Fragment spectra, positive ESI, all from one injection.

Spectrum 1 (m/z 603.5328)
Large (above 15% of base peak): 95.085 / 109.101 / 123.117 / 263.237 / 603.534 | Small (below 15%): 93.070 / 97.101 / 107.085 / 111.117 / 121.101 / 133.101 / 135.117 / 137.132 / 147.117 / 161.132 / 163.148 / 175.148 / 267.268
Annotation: Ion C39H71O4+, likely [M+H-H2O]+ of C39H72O5; structure open. Class: Glycerolipids. Confidence 0.92. tR 17.1 min.
Assigned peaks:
- 93.070 C7H9+
- 95.085 C7H11+
- 97.101 C7H13+
- 107.085 C8H11+
- 109.101 C8H13+
- 111.117 C8H15+
- 121.101 C9H13+
- 123.117 C9H15+
- 133.101 C10H13+
- 135.117 C10H15+
- 137.132 C10H17+
- 147.117 C11H15+
- 161.132 C12H17+
- 163.148 C12H19+
- 175.148 C13H19+
- 263.237 C18H31O+
- 267.268 C18H35O+
- 603.534 C39H71O4+ (precursor)

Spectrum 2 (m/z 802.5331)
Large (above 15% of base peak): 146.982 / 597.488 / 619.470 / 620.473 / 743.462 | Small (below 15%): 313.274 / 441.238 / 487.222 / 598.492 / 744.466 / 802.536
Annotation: Ion C44H78NNaO8P+, likely [M+Na]+ of C44H78NO8P; structure open. Confidence 0.98. tR 17.2 min.
Assigned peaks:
- 146.982 C2H5NaO4P+
- 313.274 C19H37O3+
- 487.222 C25H37NaO6P+
- 743.462 C41H69NaO8P+ (loss of C3H9N)
- 802.536 C44H78NNaO8P+ (precursor)

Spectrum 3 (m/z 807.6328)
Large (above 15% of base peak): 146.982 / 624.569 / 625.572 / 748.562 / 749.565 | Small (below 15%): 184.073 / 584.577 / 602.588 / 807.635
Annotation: Lipid SM 40:2;O2 (C45H89N2O6P, [M+Na]+); chains and positions are not fixed. Confidence 0.92. tR 22.1 min.
Assigned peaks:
- 146.982 C2H5NaO4P+
- 748.562 C42H80NNaO6P+ (loss of C3H9N)
- 807.635 C45H89N2NaO6P+ (precursor)

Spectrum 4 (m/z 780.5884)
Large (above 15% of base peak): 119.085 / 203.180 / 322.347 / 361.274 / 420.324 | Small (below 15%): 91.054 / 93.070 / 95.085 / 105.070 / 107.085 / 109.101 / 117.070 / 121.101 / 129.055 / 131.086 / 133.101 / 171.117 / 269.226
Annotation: Composition C45H83NO7P+; not identified further. Confidence 1.00. tR 22.9 min.
Assigned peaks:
- 91.054 C7H7+
- 93.070 C7H9+
- 95.085 C7H11+
- 105.070 C8H9+
- 107.085 C8H11+
- 109.101 C8H13+
- 117.070 C9H9+
- 119.085 C9H11+
- 121.101 C9H13+
- 129.055 C6H9O3+
- 131.086 C10H11+
- 133.101 C10H13+
- 171.117 C13H15+
- 203.180 C15H23+
- 269.226 C20H29+
- 322.347 C22H44N+
- 361.274 C23H37O3+
- 420.324 C22H47NO4P+

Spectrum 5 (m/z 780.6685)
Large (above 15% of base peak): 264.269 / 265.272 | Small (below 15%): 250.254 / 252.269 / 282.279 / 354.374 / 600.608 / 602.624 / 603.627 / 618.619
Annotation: Ion C47H90NO7+, likely [M+H-H2O]+ of C47H91NO8; structure open. Class: Sphingolipids. Confidence 0.98. tR 23.8 min.
Assigned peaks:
- 250.254 C17H32N+
- 252.269 C17H34N+
- 264.269 C18H34N+
- 282.279 C18H36NO+
- 602.624 C41H80NO+

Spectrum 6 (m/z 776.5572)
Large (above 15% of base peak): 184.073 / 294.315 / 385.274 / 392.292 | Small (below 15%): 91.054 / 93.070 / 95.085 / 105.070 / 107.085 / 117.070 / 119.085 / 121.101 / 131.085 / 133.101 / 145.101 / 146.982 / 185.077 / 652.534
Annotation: Composition C45H79NO7P+; not identified further. Confidence 1.00. tR 21.3 min.
Assigned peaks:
- 91.054 C7H7+
- 93.070 C7H9+
- 105.070 C8H9+
- 107.085 C8H11+
- 117.070 C9H9+
- 119.085 C9H11+
- 131.085 C10H11+
- 133.101 C10H13+
- 145.101 C11H13+
- 184.073 C5H15NO4P+
- 294.315 C20H40N+
- 385.274 C25H37O3+
- 392.292 C20H43NO4P+

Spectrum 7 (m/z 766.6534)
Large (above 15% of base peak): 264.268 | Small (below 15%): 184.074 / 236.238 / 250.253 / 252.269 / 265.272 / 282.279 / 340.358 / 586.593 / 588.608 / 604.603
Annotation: Ion C46H88NO7+, likely [M+H-H2O]+ of C46H89NO8; structure open. Confidence 0.98. tR 23.4 min.
Assigned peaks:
- 236.238 C16H30N+
- 252.269 C17H34N+
- 264.268 C18H34N+
- 282.279 C18H36NO+
- 588.608 C40H78NO+

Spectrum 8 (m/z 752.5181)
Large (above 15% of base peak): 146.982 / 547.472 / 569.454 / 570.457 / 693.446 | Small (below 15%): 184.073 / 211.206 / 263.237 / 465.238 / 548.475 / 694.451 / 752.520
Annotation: Ion C40H76NNaO8P+, likely [M+Na]+ of C40H76NO8P; structure open. Confidence 0.99. tR 16.6 min.
Assigned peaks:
- 146.982 C2H5NaO4P+
- 465.238 C23H39NaO6P+
- 547.472 C35H63O4+
- 693.446 C37H67NaO8P+ (loss of C3H9N)
- 752.520 C40H76NNaO8P+ (precursor)

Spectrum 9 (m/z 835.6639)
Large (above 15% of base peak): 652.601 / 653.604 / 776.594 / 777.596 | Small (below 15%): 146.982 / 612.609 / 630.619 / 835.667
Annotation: Lipid SM 42:2;O2 (C47H93N2O6P, [M+Na]+); chains and positions are not fixed. Confidence 1.00. tR 23.0 min.
Assigned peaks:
- 146.982 C2H5NaO4P+
- 776.594 C44H84NNaO6P+ (loss of C3H9N)
- 835.667 C47H93N2NaO6P+ (precursor)

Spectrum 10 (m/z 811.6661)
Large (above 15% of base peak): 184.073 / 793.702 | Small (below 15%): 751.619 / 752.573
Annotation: sphingomyelin; SM 42:3;O2; C47H91N2O6P; [M+H]+. Only the total of carbons and double bonds is known. tR 22.4 min.
Assigned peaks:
- 184.073 C5H15NO4P+

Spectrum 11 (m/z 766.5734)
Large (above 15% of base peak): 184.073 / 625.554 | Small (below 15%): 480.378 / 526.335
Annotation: Composition C44H81NO7P+; not identified further. Confidence 0.97. tR 19.4 min.
Assigned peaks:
- 184.073 C5H15NO4P+
- 625.554 C42H73O3+

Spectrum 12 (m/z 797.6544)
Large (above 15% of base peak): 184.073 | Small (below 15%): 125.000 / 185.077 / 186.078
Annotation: Composition C46H90N2O6P+; not identified further. Confidence 0.98. tR 21.3 min.
Assigned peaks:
- 125.000 C2H6O4P+
- 184.073 C5H15NO4P+

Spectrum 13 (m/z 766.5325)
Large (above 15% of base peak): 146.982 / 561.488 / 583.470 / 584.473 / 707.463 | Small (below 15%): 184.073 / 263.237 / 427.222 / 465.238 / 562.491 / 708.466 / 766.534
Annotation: Ion C41H78NNaO8P+, likely [M+Na]+ of C41H78NO8P; structure open. Confidence 0.99. tR 17.8 min.
Assigned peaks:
- 146.982 C2H5NaO4P+
- 465.238 C23H39NaO6P+
- 561.488 C36H65O4+
- 707.463 C38H69NaO8P+ (loss of C3H9N)
- 766.534 C41H78NNaO8P+ (precursor)

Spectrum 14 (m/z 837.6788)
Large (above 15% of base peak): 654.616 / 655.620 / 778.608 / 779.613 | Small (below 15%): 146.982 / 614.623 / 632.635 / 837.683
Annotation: Ion C47H95N2NaO6P+, likely [M+Na]+ of C47H95N2O6P; structure open. Confidence 0.99. tR 23.9 min.
Assigned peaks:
- 146.982 C2H5NaO4P+
- 778.608 C44H86NNaO6P+ (loss of C3H9N)
- 837.683 C47H95N2NaO6P+ (precursor)

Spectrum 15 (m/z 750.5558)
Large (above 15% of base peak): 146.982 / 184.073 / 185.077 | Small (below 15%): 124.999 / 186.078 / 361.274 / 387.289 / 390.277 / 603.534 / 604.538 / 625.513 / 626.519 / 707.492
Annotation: No annotation. tR 21.0 min.

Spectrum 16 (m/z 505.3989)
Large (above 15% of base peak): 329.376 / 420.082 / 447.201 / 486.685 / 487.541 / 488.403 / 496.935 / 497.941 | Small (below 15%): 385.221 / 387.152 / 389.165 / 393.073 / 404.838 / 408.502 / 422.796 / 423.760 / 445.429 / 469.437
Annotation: Unknown. tR 16.0 min.

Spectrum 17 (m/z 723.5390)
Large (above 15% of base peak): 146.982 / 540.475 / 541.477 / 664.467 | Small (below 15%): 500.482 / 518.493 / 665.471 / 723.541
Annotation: Ion C39H77N2NaO6P+, likely [M+Na]+ of C39H77N2O6P; structure open. Confidence 0.99. tR 16.1 min.
Assigned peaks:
- 146.982 C2H5NaO4P+
- 540.475 C34H63NNaO2+
- 664.467 C36H68NNaO6P+ (loss of C3H9N)
- 723.541 C39H77N2NaO6P+ (precursor)

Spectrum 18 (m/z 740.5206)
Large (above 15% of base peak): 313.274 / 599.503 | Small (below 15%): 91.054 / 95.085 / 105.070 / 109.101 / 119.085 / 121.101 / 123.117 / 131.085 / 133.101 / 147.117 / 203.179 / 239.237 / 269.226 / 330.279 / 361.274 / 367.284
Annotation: phosphatidylethanolamine; PE 36:4; C41H74NO8P; [M+H]+. tR 19.0 min.
Assigned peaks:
- 91.054 C7H7+
- 95.085 C7H11+
- 105.070 C8H9+
- 109.101 C8H13+
- 119.085 C9H11+
- 121.101 C9H13+
- 123.117 C9H15+
- 133.101 C10H13+
- 203.179 C15H23+
- 239.237 C16H31O+
- 269.226 C20H29+
- 313.274 C19H37O3+
- 330.279 C22H36NO+
- 367.284 C22H39O4+
- 599.503 C39H67O4+

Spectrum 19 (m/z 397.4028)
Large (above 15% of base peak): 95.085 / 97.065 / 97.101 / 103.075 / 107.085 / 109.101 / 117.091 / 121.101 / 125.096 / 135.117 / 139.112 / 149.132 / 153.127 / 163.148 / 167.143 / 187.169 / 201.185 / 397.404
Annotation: Ion formula probably C26H53O2+. Confidence 0.85. tR 23.0 min.
Assigned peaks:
- 95.085 C7H11+
- 97.065 C6H9O+
- 97.101 C7H13+
- 103.075 C5H11O2+
- 107.085 C8H11+
- 109.101 C8H13+
- 117.091 C6H13O2+
- 121.101 C9H13+
- 125.096 C8H13O+
- 135.117 C10H15+
- 139.112 C9H15O+
- 149.132 C11H17+
- 153.127 C10H17O+
- 163.148 C12H19+
- 167.143 C11H19O+
- 187.169 C11H23O2+
- 201.185 C12H25O2+
- 397.404 C26H53O2+ (precursor)

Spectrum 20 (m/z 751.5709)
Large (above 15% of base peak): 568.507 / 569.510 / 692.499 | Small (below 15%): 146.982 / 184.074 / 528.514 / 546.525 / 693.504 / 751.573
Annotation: Ion C41H81N2NaO6P+, likely [M+Na]+ of C41H81N2O6P; structure open. Confidence 0.95. tR 18.4 min.
Assigned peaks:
- 146.982 C2H5NaO4P+
- 692.499 C38H72NNaO6P+ (loss of C3H9N)
- 751.573 C41H81N2NaO6P+ (precursor)

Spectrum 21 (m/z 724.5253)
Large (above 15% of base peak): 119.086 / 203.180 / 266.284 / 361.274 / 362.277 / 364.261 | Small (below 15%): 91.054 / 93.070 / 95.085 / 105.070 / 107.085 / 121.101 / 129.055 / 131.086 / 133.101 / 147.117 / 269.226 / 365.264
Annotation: Composition C41H75NO7P+; not identified further. Class: Glycerophospholipids. Confidence 1.00. tR 20.0 min.
Assigned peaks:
- 91.054 C7H7+
- 93.070 C7H9+
- 95.085 C7H11+
- 105.070 C8H9+
- 107.085 C8H11+
- 119.086 C9H11+
- 121.101 C9H13+
- 129.055 C6H9O3+
- 131.086 C10H11+
- 133.101 C10H13+
- 147.117 C11H15+
- 203.180 C15H23+
- 266.284 C18H36N+
- 269.226 C20H29+
- 361.274 C23H37O3+
- 364.261 C18H39NO4P+

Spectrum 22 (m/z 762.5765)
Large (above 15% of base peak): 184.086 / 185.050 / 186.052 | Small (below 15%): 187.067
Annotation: No confident match or formula. tR 18.8 min.

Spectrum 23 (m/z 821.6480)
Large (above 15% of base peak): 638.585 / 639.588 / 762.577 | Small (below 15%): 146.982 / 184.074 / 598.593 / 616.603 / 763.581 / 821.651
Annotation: Ion C46H91N2NaO6P+, likely [M+Na]+ of C46H91N2O6P; structure open. Class: Sphingolipids. Confidence 0.99. tR 22.7 min.
Assigned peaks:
- 146.982 C2H5NaO4P+
- 762.577 C43H82NNaO6P+ (loss of C3H9N)
- 821.651 C46H91N2NaO6P+ (precursor)

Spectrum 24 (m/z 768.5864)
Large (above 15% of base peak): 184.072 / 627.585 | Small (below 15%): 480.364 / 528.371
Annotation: Level 3: PC O-36:4 | C44H82NO7P | [M+H]+. tR 20.3 min.
Assigned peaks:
- 184.072 C9H12O4+•
- 627.585 C39H80O3P+

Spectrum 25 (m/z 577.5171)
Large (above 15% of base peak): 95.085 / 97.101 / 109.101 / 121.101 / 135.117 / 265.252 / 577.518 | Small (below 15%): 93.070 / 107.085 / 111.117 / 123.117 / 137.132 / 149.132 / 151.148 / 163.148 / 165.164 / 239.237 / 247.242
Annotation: Composition C37H69O4+; not identified further. Class: Glycerolipids. Confidence 1.00. tR 23.1 min.
Assigned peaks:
- 93.070 C7H9+
- 95.085 C7H11+
- 97.101 C7H13+
- 107.085 C8H11+
- 109.101 C8H13+
- 111.117 C8H15+
- 121.101 C9H13+
- 123.117 C9H15+
- 135.117 C10H15+
- 137.132 C10H17+
- 149.132 C11H17+
- 151.148 C11H19+
- 163.148 C12H19+
- 165.164 C12H21+
- 239.237 C16H31O+
- 247.242 C18H31+
- 265.252 C18H33O+
- 577.518 C37H69O4+ (precursor)

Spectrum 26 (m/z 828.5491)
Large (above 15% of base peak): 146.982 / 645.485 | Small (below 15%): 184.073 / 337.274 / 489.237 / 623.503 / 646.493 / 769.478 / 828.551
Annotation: Ion C46H80NNaO8P+, likely [M+Na]+ of C46H80NO8P; structure open. Confidence 0.99. tR 17.3 min.
Assigned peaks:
- 146.982 C2H5NaO4P+
- 337.274 C21H37O3+
- 489.237 C25H39NaO6P+
- 769.478 C43H71NaO8P+ (loss of C3H9N)
- 828.551 C46H80NNaO8P+ (precursor)

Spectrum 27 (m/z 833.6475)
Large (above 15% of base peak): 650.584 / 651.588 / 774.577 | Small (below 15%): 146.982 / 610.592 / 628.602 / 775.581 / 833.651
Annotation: Ion C47H91N2NaO6P+, likely [M+Na]+ of C47H91N2O6P; structure open. Confidence 1.00. tR 22.1 min.
Assigned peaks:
- 146.982 C2H5NaO4P+
- 774.577 C44H82NNaO6P+ (loss of C3H9N)
- 833.651 C47H91N2NaO6P+ (precursor)

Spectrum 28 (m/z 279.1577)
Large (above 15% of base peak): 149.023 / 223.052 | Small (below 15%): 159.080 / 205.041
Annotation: Ion C16H23O4+, likely [M+H]+ of C16H22O4; structure open. Confidence 0.99. tR 20.3 min.
Assigned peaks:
- 149.023 C8H5O3+
Structure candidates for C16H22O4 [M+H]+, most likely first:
- Dibutyl phthalate, CCCCOC(=O)c1ccccc1C(=O)OCCCC 30%
- Diisobutyl phthalate, CC(C)COC(=O)c1ccccc1C(=O)OCC(C)C 9%
- Octyl hydrogen phthalate, CCCCCCCCOC(=O)c1ccccc1C(=O)O 4%
- something else 57%

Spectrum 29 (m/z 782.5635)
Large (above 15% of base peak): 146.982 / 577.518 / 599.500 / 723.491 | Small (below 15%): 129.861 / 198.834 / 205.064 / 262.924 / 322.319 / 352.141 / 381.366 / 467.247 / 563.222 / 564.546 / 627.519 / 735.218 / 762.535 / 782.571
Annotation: Lipid PC 34:1 (C42H82NO8P, [M+Na]+); chains and positions are not fixed. Confidence 0.94. tR 20.2 min.
Assigned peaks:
- 146.982 C2H5NaO4P+
- 599.500 C37H68NaO4+
- 723.491 C39H73NaO8P+ (loss of C3H9N)
- 782.571 C42H82NNaO8P+ (precursor)

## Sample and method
Sample origin: Homo sapiens
Preparation in this study: Modified Folch chloroform/methanol extraction of 25 µL plasma; reversed-phase CSH C18 LC with positive ESI on an LTQ Orbitrap Velos; Agilent 6560 IM-QTOF also used.
Material: plasma
Method: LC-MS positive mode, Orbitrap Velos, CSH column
Extract: modified Folch chloroform/methanol
Dataset: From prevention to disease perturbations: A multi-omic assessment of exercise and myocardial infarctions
